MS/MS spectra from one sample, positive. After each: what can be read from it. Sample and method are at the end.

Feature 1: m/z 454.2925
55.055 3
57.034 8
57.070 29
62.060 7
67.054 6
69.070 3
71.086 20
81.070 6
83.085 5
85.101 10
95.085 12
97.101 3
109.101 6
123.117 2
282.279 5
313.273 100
lysophosphatidylethanolamine; LPE 16:0; C21H44NO7P; [M+H]+. RT = 454 s.
Peak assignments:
- 57.034 C3H5O+
- 57.070 C4H9+
- 62.060 C2H8NO+
- 67.054 C5H7+
- 71.086 C5H11+
- 81.070 C6H9+
- 83.085 C6H11+
- 85.101 C6H13+
- 95.085 C7H11+
- 109.101 C8H13+
- 282.279 C18H36NO+
- 313.273 C19H37O3+

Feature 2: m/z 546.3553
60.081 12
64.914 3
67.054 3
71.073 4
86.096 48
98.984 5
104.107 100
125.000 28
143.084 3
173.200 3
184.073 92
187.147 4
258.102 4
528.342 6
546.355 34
[M+H]+ of LPC 20:3, C28H52NO7P (rule-based lipid annotation). Double-bond position and branching are not determined. RT = 461 s.
Peak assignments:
- 60.081 C3H10N+
- 86.096 C5H12N+
- 98.984 H4O4P+
- 104.107 C5H14NO+
- 125.000 C2H6O4P+
- 184.073 C5H15NO4P+
- 528.342 C28H51NO6P+
- 546.355 precursor

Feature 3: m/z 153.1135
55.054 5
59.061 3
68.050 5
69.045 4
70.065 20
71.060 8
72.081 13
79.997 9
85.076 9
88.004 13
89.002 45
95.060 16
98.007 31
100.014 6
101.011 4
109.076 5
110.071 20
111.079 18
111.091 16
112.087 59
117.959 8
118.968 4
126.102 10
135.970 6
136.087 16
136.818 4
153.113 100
Ion formula C7H13N4+; adduct and structure open. (p = 0.97). RT = 456 s.
Peak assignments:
- 55.054 C4H7+
- 59.061 C2H7N2+
- 68.050 C4H6N+
- 69.045 C3H5N2+
- 70.065 C4H8N+
- 71.060 C3H7N2+
- 72.081 C4H10N+
- 85.076 C4H9N2+
- 95.060 C5H7N2+
- 109.076 C6H9N2+
- 110.071 C5H8N3+
- 111.091 C6H11N2+
- 112.087 C5H10N3+
- 126.102 C6H12N3+
- 136.087 C7H10N3+
- 153.113 precursor

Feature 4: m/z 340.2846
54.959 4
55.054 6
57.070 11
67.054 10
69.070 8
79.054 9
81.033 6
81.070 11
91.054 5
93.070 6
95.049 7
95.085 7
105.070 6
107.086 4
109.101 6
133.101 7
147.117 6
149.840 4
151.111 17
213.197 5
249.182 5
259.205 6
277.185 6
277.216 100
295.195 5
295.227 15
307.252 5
Ion C20H38NO3+, likely [M+NH4]+ of C20H34O3; structure open. (p = 0.88). RT = 458 s.
Peak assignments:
- 55.054 C4H7+
- 57.070 C4H9+
- 67.054 C5H7+
- 69.070 C5H9+
- 79.054 C6H7+
- 81.033 C5H5O+
- 81.070 C6H9+
- 91.054 C7H7+
- 93.070 C7H9+
- 95.049 C6H7O+
- 95.085 C7H11+
- 105.070 C8H9+
- 107.086 C8H11+
- 109.101 C8H13+
- 133.101 C10H13+
- 147.117 C11H15+
- 151.111 C10H15O+
- 259.205 C18H27O+
- 277.216 C18H29O2+
- 295.227 C18H31O3+
Chance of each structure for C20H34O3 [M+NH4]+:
- ethyl 9-(5-pentylfuran-2-yl)nonanoate, CCCCCc1ccc(CCCCCCCCC(=O)OCC)o1, p=30%
- 11-(5-pentylfuran-2-yl)undecanoic acid, CCCCCc1ccc(CCCCCCCCCCC(=O)O)o1, p=4%
- other, p=66%

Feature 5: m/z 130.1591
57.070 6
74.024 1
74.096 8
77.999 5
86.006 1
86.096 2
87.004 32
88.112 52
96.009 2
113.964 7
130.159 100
Ion formula C8H20N+; adduct and structure open. May be an in-source fragment. (p = 1.00). RT = 460 s.
Peak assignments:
- 57.070 C4H9+
- 74.096 C4H12N+
- 86.096 C5H12N+
- 88.112 C5H14N+
- 130.159 precursor

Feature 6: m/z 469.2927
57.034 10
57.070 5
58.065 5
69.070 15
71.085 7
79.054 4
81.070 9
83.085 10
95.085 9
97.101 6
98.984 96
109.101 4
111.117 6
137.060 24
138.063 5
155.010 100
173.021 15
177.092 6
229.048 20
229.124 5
Lipid LPG O-16:1 (C22H45O8P, [M+H]+); chains and positions are not fixed. (p = 0.92). RT = 462 s.
Peak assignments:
- 57.034 C3H5O+
- 57.070 C4H9+
- 69.070 C5H9+
- 71.085 C5H11+
- 79.054 C6H7+
- 81.070 C6H9+
- 83.085 C6H11+
- 95.085 C7H11+
- 97.101 C7H13+
- 98.984 H4O4P+
- 109.101 C8H13+
- 111.117 C8H15+
- 137.060 C8H9O2+
- 155.010 C3H8O5P+
- 173.021 C3H10O6P+
- 229.048 C6H14O7P+

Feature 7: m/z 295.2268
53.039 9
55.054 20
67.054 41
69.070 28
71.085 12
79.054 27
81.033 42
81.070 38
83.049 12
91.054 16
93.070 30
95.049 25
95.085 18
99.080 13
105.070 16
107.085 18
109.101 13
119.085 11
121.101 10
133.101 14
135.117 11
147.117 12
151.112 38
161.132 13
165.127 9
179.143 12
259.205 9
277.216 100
Ion formula C18H31O3+; adduct and structure open. (p = 1.00). RT = 457 s.
Peak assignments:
- 53.039 C4H5+
- 55.054 C4H7+
- 67.054 C5H7+
- 69.070 C5H9+
- 71.085 C5H11+
- 79.054 C6H7+
- 81.033 C5H5O+
- 81.070 C6H9+
- 83.049 C5H7O+
- 91.054 C7H7+
- 93.070 C7H9+
- 95.049 C6H7O+
- 95.085 C7H11+
- 99.080 C6H11O+
- 105.070 C8H9+
- 107.085 C8H11+
- 109.101 C8H13+
- 119.085 C9H11+
- 121.101 C9H13+
- 133.101 C10H13+
- 135.117 C10H15+
- 147.117 C11H15+
- 151.112 C10H15O+
- 161.132 C12H17+
- 165.127 C11H17O+
- 179.143 C12H19O+
- 259.205 C18H27O+
- 277.216 C18H29O2+

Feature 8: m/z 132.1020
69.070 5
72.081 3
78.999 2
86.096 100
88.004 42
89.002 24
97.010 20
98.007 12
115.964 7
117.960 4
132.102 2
Ion C6H14NO2+, likely [M+H]+ of C6H13NO2; structure open. (p = 1.00). RT = 451 s.
Peak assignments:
- 69.070 C5H9+
- 86.096 C5H12N+
- 132.102 precursor
Chance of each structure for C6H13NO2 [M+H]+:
- Leucine, CC(C)CC(N)C(=O)O, p=13%
- Isoleucine, CCC(C)C(N)C(=O)O, p=6%
- Norleucine, CCCCC(N)C(=O)O, p=4%
- other, p=77%

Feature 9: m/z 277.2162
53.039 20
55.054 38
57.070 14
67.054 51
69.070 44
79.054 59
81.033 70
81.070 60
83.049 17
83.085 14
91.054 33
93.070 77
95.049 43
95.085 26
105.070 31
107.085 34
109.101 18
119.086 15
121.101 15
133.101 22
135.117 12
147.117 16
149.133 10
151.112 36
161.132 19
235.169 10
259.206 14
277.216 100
Ion formula C18H29O2+; adduct and structure open. (p = 1.00). RT = 460 s.
Peak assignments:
- 53.039 C4H5+
- 55.054 C4H7+
- 57.070 C4H9+
- 67.054 C5H7+
- 69.070 C5H9+
- 79.054 C6H7+
- 81.033 C5H5O+
- 81.070 C6H9+
- 83.049 C5H7O+
- 83.085 C6H11+
- 91.054 C7H7+
- 93.070 C7H9+
- 95.049 C6H7O+
- 95.085 C7H11+
- 105.070 C8H9+
- 107.085 C8H11+
- 109.101 C8H13+
- 119.086 C9H11+
- 121.101 C9H13+
- 133.101 C10H13+
- 135.117 C10H15+
- 147.117 C11H15+
- 149.133 C11H17+
- 151.112 C10H15O+
- 161.132 C12H17+
- 235.169 C15H23O2+
- 259.206 C18H27O+
- 277.216 precursor

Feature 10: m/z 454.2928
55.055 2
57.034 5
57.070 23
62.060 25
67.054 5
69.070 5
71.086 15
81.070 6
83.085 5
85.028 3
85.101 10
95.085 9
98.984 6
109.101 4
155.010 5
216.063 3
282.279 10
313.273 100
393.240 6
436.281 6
Level 3: LPE 16:0 | C21H44NO7P | [M+H]+. RT = 458 s.
Peak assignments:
- 57.034 C3H5O+
- 57.070 C4H9+
- 62.060 C2H8NO+
- 67.054 C5H7+
- 69.070 C5H9+
- 71.086 C5H11+
- 81.070 C6H9+
- 83.085 C6H11+
- 85.101 C6H13+
- 95.085 C7H11+
- 98.984 H4O4P+
- 155.010 C3H8O5P+
- 282.279 C18H36NO+
- 313.273 C19H37O3+
- 393.240 C19H38O6P+
- 436.281 C21H43NO6P+

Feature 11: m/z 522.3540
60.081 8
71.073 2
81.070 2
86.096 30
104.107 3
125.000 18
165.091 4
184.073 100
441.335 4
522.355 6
lysophosphatidylcholine; LPC 18:1; C26H52NO7P; [M+H]+. The chain is known only by its carbons and double bonds. RT = 461 s.
Peak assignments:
- 60.081 C3H10N+
- 86.096 C5H12N+
- 125.000 C2H6O4P+
- 184.073 C5H15NO4P+
- 522.355 precursor

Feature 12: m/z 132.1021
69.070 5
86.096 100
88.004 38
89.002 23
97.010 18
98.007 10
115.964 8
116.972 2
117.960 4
Ion C6H14NO2+, likely [M+H]+ of C6H13NO2; structure open. (p = 1.00). RT = 459 s.
Peak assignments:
- 69.070 C5H9+
- 86.096 C5H12N+
Chance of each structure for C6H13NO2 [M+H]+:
- Leucine, CC(C)CC(N)C(=O)O, p=13%
- Isoleucine, CCC(C)C(N)C(=O)O, p=6%
- Norleucine, CCCCC(N)C(=O)O, p=4%
- other, p=77%

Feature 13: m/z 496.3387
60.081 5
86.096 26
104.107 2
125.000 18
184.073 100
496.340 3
Lipid: LPC 16:0 (C24H50NO7P, [M+H]+). RT = 451 s.
Peak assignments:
- 60.081 C3H10N+
- 86.096 C5H12N+
- 125.000 C2H6O4P+
- 184.073 C5H15NO4P+
- 496.340 precursor

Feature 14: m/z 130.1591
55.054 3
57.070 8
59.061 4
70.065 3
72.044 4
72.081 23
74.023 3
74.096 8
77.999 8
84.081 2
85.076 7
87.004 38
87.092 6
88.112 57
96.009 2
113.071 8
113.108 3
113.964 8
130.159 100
Ion formula C8H20N+; adduct and structure open. (p = 0.96). RT = 456 s.
Peak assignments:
- 55.054 C4H7+
- 57.070 C4H9+
- 72.081 C4H10N+
- 74.096 C4H12N+
- 88.112 C5H14N+
- 130.159 precursor

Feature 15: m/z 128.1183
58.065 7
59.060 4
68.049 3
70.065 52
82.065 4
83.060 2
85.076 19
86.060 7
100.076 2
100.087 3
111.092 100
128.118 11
Ion C6H14N3+, likely [M+H]+ of C6H13N3; structure open. (p = 0.91). RT = 454 s.
Peak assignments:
- 58.065 C3H8N+
- 70.065 C4H8N+
- 85.076 C4H9N2+
- 111.092 C6H11N2+
- 128.118 precursor
Chance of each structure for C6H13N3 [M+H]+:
- 2-(2-methyl-4,5-dihydroimidazol-1-yl)ethanamine, CC1=NCCN1CCN, p=23%
- (2-methyl-1,4,5,6-tetrahydropyrimidin-6-yl)methanamine, CC1=NCCC(CN)N1, p=6%
- 2,6-dimethyl-1,4,5,6-tetrahydropyrimidin-4-amine, CC1=NC(N)CC(C)N1, p=4%
- other, p=67%

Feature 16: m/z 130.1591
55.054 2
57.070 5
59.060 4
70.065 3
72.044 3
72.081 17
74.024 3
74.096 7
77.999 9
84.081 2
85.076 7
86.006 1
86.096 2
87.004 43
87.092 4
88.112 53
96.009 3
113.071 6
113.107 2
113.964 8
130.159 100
Ion formula C8H20N+; adduct and structure open. (p = 1.00). RT = 452 s.
Peak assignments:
- 55.054 C4H7+
- 57.070 C4H9+
- 72.081 C4H10N+
- 74.096 C4H12N+
- 86.096 C5H12N+
- 88.112 C5H14N+
- 130.159 precursor

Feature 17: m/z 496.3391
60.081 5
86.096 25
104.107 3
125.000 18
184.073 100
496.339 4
Fragments are those of a lysophosphatidylcholine. Mass fits LPC 16:0, C24H50NO7P, as [M+H]+. Branching and the place of the chain on the backbone are not determined. RT = 455 s.
Peak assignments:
- 60.081 C3H10N+
- 86.096 C5H12N+
- 125.000 C2H6O4P+
- 184.073 C5H15NO4P+
- 496.339 precursor

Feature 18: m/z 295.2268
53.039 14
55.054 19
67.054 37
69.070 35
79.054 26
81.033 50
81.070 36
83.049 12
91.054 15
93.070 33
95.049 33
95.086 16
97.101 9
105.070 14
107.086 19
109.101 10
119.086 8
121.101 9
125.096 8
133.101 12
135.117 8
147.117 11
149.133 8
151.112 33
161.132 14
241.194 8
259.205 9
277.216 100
Ion formula C18H31O3+; adduct and structure open. (p = 1.00). RT = 461 s.
Peak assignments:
- 53.039 C4H5+
- 55.054 C4H7+
- 67.054 C5H7+
- 69.070 C5H9+
- 79.054 C6H7+
- 81.033 C5H5O+
- 81.070 C6H9+
- 83.049 C5H7O+
- 91.054 C7H7+
- 93.070 C7H9+
- 95.049 C6H7O+
- 95.086 C7H11+
- 97.101 C7H13+
- 105.070 C8H9+
- 107.086 C8H11+
- 109.101 C8H13+
- 119.086 C9H11+
- 121.101 C9H13+
- 125.096 C8H13O+
- 133.101 C10H13+
- 135.117 C10H15+
- 147.117 C11H15+
- 149.133 C11H17+
- 151.112 C10H15O+
- 161.132 C12H17+
- 241.194 C18H25+
- 259.205 C18H27O+
- 277.216 C18H29O2+

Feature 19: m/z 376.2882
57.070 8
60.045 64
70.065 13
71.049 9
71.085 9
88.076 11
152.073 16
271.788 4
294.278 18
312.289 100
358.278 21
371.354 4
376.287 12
Ion C20H42NO3S+, likely [M+H]+ of C20H41NO3S; structure open. (p = 0.85). RT = 460 s.
Peak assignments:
- 57.070 C4H9+
- 60.045 C2H6NO+
- 70.065 C4H8N+
- 71.049 C4H7O+
- 71.085 C5H11+
- 88.076 C4H10NO+
- 152.073 C5H14NO2S+
- 294.278 C19H36NO+
- 312.289 C19H38NO2+
- 358.278 C20H40NO2S+
- 376.287 precursor

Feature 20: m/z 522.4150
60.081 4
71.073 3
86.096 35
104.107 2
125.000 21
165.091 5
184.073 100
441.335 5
Unassigned. RT = 462 s

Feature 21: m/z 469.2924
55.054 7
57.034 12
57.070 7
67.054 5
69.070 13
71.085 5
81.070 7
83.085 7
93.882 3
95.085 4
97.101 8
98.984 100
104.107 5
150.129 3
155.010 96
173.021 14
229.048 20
Lipid LPG O-16:1 (C22H45O8P, [M+H]+); chains and positions are not fixed. (p = 0.93). RT = 454 s.
Peak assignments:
- 55.054 C4H7+
- 57.034 C3H5O+
- 57.070 C4H9+
- 67.054 C5H7+
- 69.070 C5H9+
- 71.085 C5H11+
- 81.070 C6H9+
- 83.085 C6H11+
- 97.101 C7H13+
- 98.984 H4O4P+
- 155.010 C3H8O5P+
- 173.021 C3H10O6P+
- 229.048 C6H14O7P+

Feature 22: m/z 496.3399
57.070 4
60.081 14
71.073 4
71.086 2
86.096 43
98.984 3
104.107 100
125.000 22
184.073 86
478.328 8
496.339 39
Level 3: LPC 16:0 | C24H50NO7P | [M+H]+. RT = 462 s.
Peak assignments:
- 60.081 C3H10N+
- 86.096 C5H12N+
- 104.107 C5H14NO+
- 125.000 C2H6O4P+
- 184.073 C5H15NO4P+
- 478.328 C24H49NO6P+
- 496.339 precursor

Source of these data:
Species: Mus musculus
Mass spectrometer: Q Exactive
Study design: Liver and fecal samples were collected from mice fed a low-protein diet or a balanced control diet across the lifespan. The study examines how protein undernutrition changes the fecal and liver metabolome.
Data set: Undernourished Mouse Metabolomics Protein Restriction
